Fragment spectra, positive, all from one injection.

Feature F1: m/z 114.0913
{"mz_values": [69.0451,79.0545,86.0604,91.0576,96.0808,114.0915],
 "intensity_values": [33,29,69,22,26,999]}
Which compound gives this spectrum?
Ion C6H12NO+, likely [M+H]+ of C6H11NO; structure open. Elutes at 9.3 min.
Peak formulas, by exact mass: 114.0915 C6H12NO+ precursor; 96.0808 C6H10N+; 86.0604 C4H8NO+; 79.0545 C6H7+
Ranked candidates for C6H11NO [M+H]+: 1-Ethyl-2-pyrrolidinone, CCN1CCCC1=O: 0.28; 2-ethoxybut-2-en-1-imine, CC=C(C=N)OCC: 0.03; other: 0.69

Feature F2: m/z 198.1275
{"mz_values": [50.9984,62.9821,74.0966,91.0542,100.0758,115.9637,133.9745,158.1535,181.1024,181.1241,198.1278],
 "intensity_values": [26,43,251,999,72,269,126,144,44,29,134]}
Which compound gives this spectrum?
The ion is C14H16N+. Likely class: Benzene and substituted derivatives. Elutes at 9.9 min.
Peak formulas, by exact mass: 198.1278 C14H16N+ precursor; 91.0542 C7H7+

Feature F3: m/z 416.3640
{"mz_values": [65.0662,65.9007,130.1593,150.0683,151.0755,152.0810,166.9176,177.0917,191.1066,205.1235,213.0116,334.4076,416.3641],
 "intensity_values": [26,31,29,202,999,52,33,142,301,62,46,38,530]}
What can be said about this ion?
Unknown. Elutes at 9.9 min.

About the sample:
Species: Rattus norvegicus
MS platform: Q Exactive
Preparation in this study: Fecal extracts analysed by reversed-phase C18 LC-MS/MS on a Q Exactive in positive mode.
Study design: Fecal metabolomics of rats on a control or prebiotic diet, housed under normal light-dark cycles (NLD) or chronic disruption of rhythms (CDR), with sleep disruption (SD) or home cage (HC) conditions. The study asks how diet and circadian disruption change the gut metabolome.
Sample: setting: chronic disruption of rhythms; material: feces; treatment: control diet
Data set: ONR Primary - Rat - fecal
